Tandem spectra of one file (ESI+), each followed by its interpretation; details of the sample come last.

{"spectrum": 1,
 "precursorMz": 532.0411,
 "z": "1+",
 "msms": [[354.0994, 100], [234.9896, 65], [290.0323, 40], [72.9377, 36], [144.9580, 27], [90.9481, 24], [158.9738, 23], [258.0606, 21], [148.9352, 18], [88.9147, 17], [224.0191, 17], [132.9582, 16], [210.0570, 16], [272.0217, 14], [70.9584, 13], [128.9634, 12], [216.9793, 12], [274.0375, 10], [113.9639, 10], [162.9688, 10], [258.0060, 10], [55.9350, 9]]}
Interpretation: Unassigned. RT 9.5 min.

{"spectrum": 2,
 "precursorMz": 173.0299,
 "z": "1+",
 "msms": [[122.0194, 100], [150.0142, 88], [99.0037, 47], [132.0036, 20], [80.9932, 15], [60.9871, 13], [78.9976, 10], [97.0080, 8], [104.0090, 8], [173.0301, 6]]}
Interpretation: No confident match or formula. RT 9.5 min.

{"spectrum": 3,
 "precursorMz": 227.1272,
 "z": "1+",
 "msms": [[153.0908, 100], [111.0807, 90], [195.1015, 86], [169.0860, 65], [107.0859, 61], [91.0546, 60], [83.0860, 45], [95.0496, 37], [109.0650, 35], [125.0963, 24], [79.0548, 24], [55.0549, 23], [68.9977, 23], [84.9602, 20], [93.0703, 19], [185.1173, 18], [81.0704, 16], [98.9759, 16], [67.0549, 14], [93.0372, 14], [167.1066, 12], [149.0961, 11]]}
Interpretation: Ion C12H19O4+, likely [M+H]+ of C12H18O4; structure open. Class: Keto acids and derivatives. (p = 0.92). RT 9.5 min.

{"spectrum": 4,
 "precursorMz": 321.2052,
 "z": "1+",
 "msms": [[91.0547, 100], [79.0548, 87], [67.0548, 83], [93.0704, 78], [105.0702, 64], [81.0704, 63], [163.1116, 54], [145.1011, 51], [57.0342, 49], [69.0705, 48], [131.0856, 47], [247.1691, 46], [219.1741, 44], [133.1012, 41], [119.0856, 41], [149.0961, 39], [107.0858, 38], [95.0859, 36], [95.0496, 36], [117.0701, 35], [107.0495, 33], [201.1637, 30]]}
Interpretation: Fragment formulas: 91.0547 C7H7+, 79.0548 C6H7+. The ion is C19H29O4+. (p = 1.00). RT 9.6 min.

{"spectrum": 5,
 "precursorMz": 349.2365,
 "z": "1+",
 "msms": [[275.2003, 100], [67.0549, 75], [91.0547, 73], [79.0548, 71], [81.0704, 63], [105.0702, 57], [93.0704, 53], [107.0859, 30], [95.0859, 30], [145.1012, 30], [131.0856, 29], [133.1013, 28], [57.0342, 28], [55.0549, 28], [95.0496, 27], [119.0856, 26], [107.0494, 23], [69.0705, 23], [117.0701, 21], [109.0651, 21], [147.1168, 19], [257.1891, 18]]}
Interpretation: The ion is C21H33O4+. (p = 1.00). RT 9.8 min.
Possible structures for C21H34O5 [M+H-H2O]+ (probability): CCC=CCC1C(=O)C=CC1CCCCCCCC(=O)OCC(O)CO 21%; not listed 79%

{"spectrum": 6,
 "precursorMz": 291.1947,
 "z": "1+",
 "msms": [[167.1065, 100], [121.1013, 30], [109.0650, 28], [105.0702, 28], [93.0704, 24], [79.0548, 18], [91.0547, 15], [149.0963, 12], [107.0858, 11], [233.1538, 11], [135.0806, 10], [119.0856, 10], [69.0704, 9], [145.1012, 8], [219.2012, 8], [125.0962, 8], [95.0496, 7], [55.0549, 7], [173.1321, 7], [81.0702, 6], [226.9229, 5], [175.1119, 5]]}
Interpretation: Peaks explained: 167.1065 C10H15O2+, 121.1013 C9H13+, 109.0650 C7H9O+, 105.0702 C8H9+. The ion is C18H27O3+. (p = 1.00). RT 9.9 min.

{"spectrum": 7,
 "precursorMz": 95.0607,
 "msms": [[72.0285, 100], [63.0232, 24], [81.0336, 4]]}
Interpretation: Unknown. RT 10.3 min.

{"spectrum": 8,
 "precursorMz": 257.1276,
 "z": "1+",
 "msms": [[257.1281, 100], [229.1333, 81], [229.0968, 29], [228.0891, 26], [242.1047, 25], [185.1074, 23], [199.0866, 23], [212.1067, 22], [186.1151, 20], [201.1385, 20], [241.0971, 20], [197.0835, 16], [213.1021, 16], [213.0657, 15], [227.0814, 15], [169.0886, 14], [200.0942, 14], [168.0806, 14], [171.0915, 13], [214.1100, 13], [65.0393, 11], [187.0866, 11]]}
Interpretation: Fragment formulas: 229.1333 C14H17N2O+, 229.0968 C13H13N2O2+, 199.0866 C12H11N2O+, 185.1074 C12H13N2+. The ion is C15H17N2O2+. (p = 0.99). RT 10.4 min.

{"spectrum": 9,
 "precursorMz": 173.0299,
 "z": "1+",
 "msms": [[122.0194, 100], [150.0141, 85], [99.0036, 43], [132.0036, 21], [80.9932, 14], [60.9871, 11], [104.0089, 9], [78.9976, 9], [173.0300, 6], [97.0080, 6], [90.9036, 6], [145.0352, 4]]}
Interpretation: Unassigned. RT 10.6 min.

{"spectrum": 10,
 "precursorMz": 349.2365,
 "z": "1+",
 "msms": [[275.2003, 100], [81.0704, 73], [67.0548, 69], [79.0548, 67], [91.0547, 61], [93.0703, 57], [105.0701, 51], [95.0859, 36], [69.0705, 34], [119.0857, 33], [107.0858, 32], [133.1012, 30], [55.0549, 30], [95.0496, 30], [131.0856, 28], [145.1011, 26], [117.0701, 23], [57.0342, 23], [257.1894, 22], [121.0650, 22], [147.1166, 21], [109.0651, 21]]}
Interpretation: Fragments: 275.2003 C18H27O2+, 93.0703 C7H9+, 91.0547 C7H7+, 81.0704 C6H9+, 79.0548 C6H7+, 67.0548 C5H7+. The ion is C21H33O4+. (p = 1.00). RT 10.7 min.
Possible structures for C21H34O5 [M+H-H2O]+ (probability): CCC=CCC1C(=O)C=CC1CCCCCCCC(=O)OCC(O)CO 21%; not listed 79%

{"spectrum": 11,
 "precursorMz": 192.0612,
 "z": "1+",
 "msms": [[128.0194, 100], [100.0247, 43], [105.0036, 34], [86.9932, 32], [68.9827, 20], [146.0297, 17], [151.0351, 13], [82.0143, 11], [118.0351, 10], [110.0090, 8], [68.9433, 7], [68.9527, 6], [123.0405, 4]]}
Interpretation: Not annotated. RT 10.8 min.

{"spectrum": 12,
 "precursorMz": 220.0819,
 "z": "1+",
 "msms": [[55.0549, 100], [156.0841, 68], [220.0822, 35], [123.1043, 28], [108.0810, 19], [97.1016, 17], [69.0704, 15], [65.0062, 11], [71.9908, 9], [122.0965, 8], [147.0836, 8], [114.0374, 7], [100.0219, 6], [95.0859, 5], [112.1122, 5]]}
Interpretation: Main product ions: 156.0841 C8H14NS+, 108.0810 C7H10N+, 97.1016 C7H13+, 55.0549 C4H7+. [M+H]+, C9H17NOS2, CS(=O)CCCCCCCN=C=S, 7-Methylsulfinylheptyl isothiocyanate [level 2]. Class: Sulfoxides. RT 10.8 min.

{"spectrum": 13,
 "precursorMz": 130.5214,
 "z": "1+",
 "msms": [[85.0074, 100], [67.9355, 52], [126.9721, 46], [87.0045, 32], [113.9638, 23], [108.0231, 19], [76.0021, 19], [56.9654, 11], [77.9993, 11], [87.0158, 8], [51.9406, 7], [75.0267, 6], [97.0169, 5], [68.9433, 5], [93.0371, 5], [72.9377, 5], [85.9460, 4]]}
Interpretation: No confident match or formula. RT 10.8 min.

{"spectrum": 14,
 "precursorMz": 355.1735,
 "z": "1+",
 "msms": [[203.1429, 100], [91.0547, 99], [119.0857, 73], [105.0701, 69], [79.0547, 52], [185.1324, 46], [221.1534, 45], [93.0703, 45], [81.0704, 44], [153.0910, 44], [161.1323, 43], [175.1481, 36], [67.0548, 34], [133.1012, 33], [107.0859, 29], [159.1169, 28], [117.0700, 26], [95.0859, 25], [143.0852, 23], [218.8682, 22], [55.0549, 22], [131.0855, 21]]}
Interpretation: Fragments: 203.1429 C14H19O+, 185.1324 C14H17+, 119.0857 C9H11+, 105.0701 C8H9+, 91.0547 C7H7+, 79.0547 C6H7+. C18H27O7+ fits the precursor and fragments; [M+H]+ of C18H26O7. Structure not assigned. RT 10.9 min.

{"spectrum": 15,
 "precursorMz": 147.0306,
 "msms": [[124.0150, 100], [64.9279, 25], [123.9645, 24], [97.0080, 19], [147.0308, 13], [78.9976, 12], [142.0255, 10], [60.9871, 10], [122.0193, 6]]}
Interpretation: Unassigned. RT 10.9 min.

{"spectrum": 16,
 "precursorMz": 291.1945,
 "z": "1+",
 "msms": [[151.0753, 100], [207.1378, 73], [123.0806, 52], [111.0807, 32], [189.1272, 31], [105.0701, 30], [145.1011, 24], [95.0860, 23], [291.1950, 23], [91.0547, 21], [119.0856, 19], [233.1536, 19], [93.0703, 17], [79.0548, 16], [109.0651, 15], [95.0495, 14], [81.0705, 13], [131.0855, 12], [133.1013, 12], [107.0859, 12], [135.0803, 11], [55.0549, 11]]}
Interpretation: The ion is C18H27O3+. (p = 0.99). RT 11.3 min.

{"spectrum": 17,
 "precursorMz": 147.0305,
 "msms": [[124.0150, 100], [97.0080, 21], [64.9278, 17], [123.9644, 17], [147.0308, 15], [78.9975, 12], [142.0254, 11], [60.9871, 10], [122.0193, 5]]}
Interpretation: Not annotated. RT 11.3 min.

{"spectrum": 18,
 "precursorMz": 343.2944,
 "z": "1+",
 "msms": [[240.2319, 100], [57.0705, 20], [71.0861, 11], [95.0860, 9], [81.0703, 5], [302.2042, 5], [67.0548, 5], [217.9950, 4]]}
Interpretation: Putatively Lauramidopropyl betaine (C19H38N2O3, [M+H]+): CCCCCCCCCCCC(=O)NCCC[N+](C)(C)CC(=O)[O-] Branching and double-bond position are not determined by this spectrum. Belongs to Organic acids and derivatives / Carboxylic acids and derivatives. RT 11.4 min.

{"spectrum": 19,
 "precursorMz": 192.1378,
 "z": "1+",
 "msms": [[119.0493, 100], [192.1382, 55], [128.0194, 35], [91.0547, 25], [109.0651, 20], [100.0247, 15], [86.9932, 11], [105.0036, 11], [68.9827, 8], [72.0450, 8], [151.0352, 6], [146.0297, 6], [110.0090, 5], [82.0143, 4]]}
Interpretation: Peaks explained: 119.0493 C8H7O+, 109.0651 C7H9O+, 91.0547 C7H7+, 72.0450 C3H6NO+. The ion is C12H18NO+. Class: Benzene and substituted derivatives. (p = 1.00). RT 11.5 min.

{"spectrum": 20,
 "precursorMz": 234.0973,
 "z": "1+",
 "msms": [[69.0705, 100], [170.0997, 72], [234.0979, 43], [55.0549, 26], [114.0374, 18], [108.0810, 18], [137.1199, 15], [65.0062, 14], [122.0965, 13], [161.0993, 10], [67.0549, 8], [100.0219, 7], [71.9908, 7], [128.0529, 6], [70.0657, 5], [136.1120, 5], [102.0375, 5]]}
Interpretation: Main product ions: 170.0997 C9H16NS+, 69.0705 C5H9+. The ion is C10H20NOS2+. (p = 1.00). RT 11.6 min.

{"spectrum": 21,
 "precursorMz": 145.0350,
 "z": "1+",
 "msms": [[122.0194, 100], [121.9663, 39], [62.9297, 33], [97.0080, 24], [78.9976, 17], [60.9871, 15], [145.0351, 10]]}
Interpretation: Unknown. RT 11.7 min.

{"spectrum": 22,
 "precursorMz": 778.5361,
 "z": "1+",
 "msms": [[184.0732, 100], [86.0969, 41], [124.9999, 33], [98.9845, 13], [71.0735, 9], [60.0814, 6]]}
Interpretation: Fragments are those of a phosphatidylcholine. Mass fits PC 36:6, C44H76NO8P, as [M+H]+. RT 11.7 min.

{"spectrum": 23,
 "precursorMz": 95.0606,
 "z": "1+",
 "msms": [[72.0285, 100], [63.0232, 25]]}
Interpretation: No annotation. RT 11.8 min.

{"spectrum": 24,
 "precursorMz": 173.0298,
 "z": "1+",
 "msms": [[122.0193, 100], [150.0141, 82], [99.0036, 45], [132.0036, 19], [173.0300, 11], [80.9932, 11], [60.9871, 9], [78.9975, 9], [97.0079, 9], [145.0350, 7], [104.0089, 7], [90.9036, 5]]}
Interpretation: Unassigned. RT 11.8 min.

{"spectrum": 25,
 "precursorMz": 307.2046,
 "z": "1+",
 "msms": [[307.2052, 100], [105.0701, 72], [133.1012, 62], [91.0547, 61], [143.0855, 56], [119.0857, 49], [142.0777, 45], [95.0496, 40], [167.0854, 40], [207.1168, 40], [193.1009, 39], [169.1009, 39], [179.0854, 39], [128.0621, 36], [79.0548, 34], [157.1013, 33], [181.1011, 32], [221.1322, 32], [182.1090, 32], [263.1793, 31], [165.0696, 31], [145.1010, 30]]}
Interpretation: Tentative composition C22H27O+. (p = 0.81). RT 12.0 min.

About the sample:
Organism or sample type: Arabidopsis thaliana
Instrument: Q Exactive
Study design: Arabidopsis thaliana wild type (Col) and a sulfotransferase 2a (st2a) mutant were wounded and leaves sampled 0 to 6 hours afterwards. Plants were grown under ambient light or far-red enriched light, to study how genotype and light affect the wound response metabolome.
Run details: setting: ambient light; treatment: wounding; material: leaves; genotype: wild type (Col); method: C18 reverse phase, positive ESI, Q Exactive; time: 6 h after wounding; extract: methanol-water (1:1)
Project: Athaliana WT mutant 0-6h positive mode
MassIVE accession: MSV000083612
